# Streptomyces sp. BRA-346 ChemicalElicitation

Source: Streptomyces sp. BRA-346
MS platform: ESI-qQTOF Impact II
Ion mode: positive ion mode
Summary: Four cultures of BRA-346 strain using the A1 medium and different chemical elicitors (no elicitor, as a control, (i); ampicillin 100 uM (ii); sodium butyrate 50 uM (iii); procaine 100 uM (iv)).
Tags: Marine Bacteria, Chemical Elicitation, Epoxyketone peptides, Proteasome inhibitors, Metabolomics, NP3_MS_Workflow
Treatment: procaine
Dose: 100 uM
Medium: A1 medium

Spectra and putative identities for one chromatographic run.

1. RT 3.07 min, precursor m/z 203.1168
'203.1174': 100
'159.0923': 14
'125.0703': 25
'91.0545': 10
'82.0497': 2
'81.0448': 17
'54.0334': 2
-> Assigned ions: 159.0923 C10H11N2+, 125.0703 C6H9N2O+, 91.0545 C7H7+, 81.0448 C4H5N2+, 54.0334 C3H4N+. Ion C12H15N2O+, likely [M+H]+ of C12H14N2O; structure open. Estimated probability 0.98.

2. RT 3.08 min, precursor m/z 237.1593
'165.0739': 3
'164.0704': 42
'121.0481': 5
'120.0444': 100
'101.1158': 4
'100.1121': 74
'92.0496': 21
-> Neutral losses: C4H11N (diethylamine) to 164.0704. Level 2: Procaine | C13H20N2O2 | [M+H]+ | CCN(CC)CCOC(=O)c1ccc(N)cc1. (Benzenoids / Benzene and substituted derivatives)

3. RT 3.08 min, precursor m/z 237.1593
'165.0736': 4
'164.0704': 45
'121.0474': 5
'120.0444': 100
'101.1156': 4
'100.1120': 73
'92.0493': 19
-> Assigned ions: 164.0704 C9H10NO2+, 120.0444 C7H6NO+, 100.1120 C6H14N+. Level 2: Procaine | C13H20N2O2 | [M+H]+ | CCN(CC)CCOC(=O)c1ccc(N)cc1. Class: Benzene and substituted derivatives.

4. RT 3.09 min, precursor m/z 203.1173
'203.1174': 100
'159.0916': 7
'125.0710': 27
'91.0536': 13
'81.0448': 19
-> Ion C12H15N2O+, likely [M+H]+ of C12H14N2O; structure open. Estimated probability 0.98.

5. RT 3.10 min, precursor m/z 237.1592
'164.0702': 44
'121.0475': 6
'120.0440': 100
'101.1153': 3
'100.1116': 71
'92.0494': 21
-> [M+H]+ of Procaine (C13H20N2O2); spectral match. CCN(CC)CCOC(=O)c1ccc(N)cc1. (Benzenoids / Benzene and substituted derivatives)

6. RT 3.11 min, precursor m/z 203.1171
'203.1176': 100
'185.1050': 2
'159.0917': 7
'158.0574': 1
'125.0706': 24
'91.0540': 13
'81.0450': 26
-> Fragments: 159.0917 C10H11N2+, 125.0706 C6H9N2O+, 91.0540 C7H7+, 81.0450 C4H5N2+. Ion C12H15N2O+, likely [M+H]+ of C12H14N2O; structure open. Estimated probability 0.98.

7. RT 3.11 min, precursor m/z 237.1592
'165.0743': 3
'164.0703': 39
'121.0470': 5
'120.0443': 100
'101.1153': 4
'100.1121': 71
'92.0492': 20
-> Main product ions: 120.0443 C7H6NO+, 100.1121 C6H14N+. C13H20N2O2, seen as [M+H]+. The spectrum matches Procaine, O=C(OCCN(CC)CC)c1ccc(N)cc1 (MSI level 2). Compound class: Benzenoids / Benzene and substituted derivatives.

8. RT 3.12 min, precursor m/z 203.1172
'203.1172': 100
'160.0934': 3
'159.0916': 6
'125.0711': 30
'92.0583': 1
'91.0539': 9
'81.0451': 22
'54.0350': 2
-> Ion C12H15N2O+, likely [M+H]+ of C12H14N2O; structure open. Estimated probability 0.98.

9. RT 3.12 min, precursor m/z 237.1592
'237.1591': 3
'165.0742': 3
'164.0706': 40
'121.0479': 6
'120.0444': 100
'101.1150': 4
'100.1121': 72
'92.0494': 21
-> Procaine, C13H20N2O2, [M+H]+, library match (level 2). SMILES CCN(CC)CCOC(=O)c1ccc(N)cc1. Belongs to Benzenoids / Benzene and substituted derivatives.

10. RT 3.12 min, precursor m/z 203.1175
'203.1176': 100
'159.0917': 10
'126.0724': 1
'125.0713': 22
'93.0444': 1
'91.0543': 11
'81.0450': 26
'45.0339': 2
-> Ion C12H15N2O+, likely [M+H]+ of C12H14N2O; structure open. Estimated probability 0.98.

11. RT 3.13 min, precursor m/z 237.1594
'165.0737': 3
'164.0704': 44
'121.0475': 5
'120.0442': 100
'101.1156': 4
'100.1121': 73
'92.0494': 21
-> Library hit: Procaine; C13H20N2O2; [M+H]+; C(C)N(CC)CCOC(=O)c1ccc(N)cc1. Belongs to Benzene and substituted derivatives.

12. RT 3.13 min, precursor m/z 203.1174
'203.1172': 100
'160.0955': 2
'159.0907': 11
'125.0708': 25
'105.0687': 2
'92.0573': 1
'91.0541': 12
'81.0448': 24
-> Ion C12H15N2O+, likely [M+H]+ of C12H14N2O; structure open. Estimated probability 0.98.

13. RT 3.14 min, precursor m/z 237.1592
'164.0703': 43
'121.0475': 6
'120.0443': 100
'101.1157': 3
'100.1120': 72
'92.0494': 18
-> Fragment formulas: 164.0703 C9H10NO2+, 120.0443 C7H6NO+, 100.1120 C6H14N+, 92.0494 C6H6N+. Neutral formula C13H20N2O2 ([M+H]+); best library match Procaine, SMILES CCN(CC)CCOC(=O)c1ccc(N)cc1. (Benzene and substituted derivatives)

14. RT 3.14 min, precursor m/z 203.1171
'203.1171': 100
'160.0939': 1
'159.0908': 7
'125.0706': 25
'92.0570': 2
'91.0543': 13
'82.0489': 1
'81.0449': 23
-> Fragments: 159.0908 C10H11N2+, 125.0706 C6H9N2O+, 91.0543 C7H7+, 81.0449 C4H5N2+. Ion C12H15N2O+, likely [M+H]+ of C12H14N2O; structure open. Estimated probability 0.98.

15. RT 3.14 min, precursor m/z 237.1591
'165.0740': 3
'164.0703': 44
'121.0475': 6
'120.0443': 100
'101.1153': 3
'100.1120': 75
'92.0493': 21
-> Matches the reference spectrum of Procaine. Formula C13H20N2O2, ion [M+H]+, structure CCN(CC)CCOC(=O)c1ccc(N)cc1. Class: Benzenoids / Benzene and substituted derivatives.

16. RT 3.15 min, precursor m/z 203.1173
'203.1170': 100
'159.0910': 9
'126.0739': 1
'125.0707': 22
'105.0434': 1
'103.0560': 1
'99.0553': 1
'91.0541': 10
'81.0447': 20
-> Ion C12H15N2O+, likely [M+H]+ of C12H14N2O; structure open. Estimated probability 0.98.

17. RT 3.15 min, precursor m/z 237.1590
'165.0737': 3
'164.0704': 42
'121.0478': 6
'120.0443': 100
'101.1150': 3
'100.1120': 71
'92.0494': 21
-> Peaks explained: 164.0704 C9H10NO2+, 120.0443 C7H6NO+, 100.1120 C6H14N+, 92.0494 C6H6N+. [M+H]+, C13H20N2O2, CCN(CC)CCOC(=O)c1ccc(N)cc1, Procaine [level 2]. Belongs to Benzene and substituted derivatives.

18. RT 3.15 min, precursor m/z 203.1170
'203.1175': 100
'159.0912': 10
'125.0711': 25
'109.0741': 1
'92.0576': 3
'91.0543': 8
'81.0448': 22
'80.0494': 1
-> Ion C12H15N2O+, likely [M+H]+ of C12H14N2O; structure open. Estimated probability 0.98.

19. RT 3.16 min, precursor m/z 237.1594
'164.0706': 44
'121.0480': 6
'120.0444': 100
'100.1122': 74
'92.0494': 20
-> C13H20N2O2, seen as [M+H]+. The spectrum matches Procaine, CCN(CC)CCOC(=O)c1ccc(N)cc1 (MSI level 2). Class: Benzenoids / Benzene and substituted derivatives.

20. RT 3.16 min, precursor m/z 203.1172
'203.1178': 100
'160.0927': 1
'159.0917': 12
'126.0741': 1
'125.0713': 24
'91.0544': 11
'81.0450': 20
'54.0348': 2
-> Ion C12H15N2O+, likely [M+H]+ of C12H14N2O; structure open. Estimated probability 0.98.

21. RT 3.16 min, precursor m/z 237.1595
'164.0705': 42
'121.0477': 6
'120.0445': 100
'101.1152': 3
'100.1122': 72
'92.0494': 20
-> Assigned ions: 164.0705 C9H10NO2+, 120.0445 C7H6NO+, 100.1122 C6H14N+, 92.0494 C6H6N+. C13H20N2O2, seen as [M+H]+. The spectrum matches Procaine, CCN(CC)CCOC(=O)c1ccc(N)cc1 (MSI level 2). Belongs to Benzenoids / Benzene and substituted derivatives.

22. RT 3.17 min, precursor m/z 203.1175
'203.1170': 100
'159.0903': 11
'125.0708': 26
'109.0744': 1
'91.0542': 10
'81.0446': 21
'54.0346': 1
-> Peaks explained: 159.0903 C10H11N2+, 125.0708 C6H9N2O+, 91.0542 C7H7+, 81.0446 C4H5N2+, 54.0346 C3H4N+. Ion C12H15N2O+, likely [M+H]+ of C12H14N2O; structure open. Estimated probability 0.98.

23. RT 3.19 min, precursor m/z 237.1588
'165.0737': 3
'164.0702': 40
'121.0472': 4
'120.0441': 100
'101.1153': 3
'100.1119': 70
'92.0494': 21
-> [M+H]+, C13H20N2O2, CCN(CC)CCOC(=O)c1ccc(N)cc1, Procaine [level 2]. (Benzene and substituted derivatives)

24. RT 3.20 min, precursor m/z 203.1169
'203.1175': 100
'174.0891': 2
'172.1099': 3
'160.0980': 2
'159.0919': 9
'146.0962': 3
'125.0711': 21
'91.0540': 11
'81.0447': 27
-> Ion C12H15N2O+, likely [M+H]+ of C12H14N2O; structure open. Estimated probability 0.98.

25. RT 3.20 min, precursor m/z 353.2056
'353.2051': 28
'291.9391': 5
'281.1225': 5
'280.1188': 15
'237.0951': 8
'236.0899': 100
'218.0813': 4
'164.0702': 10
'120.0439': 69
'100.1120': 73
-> Ion C18H29N2O5+, likely [M+H]+ of C18H28N2O5; structure open. Likely class: Benzene and substituted derivatives. Estimated probability 0.95.

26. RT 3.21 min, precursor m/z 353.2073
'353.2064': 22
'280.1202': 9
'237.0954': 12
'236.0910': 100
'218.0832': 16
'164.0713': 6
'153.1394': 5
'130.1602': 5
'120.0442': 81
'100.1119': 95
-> Ion C18H29N2O5+, likely [M+H]+ of C18H28N2O5; structure open. Likely class: Benzene and substituted derivatives. Estimated probability 0.94.

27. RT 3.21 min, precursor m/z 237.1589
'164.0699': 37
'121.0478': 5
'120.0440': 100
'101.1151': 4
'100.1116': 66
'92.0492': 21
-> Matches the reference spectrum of Procaine. Formula C13H20N2O2, ion [M+H]+, structure CCN(CC)CCOC(=O)c1ccc(N)cc1. (Benzene and substituted derivatives)

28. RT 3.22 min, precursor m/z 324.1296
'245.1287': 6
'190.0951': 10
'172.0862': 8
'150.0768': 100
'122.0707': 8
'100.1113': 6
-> Unknown.

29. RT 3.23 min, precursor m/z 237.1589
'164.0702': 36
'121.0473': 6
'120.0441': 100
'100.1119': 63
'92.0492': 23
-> Neutral formula C13H20N2O2 ([M+H]+); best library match Procaine, SMILES C(=O)(OCCN(CC)CC)c1ccc(N)cc1. Compound class: Benzenoids / Benzene and substituted derivatives.

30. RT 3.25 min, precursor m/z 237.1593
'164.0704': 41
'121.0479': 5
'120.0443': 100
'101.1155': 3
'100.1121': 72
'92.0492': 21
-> [M+H]+ of Procaine (C13H20N2O2); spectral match. CCN(CC)CCOC(=O)c1ccc(N)cc1. Belongs to Benzenoids > Benzene and substituted derivatives.
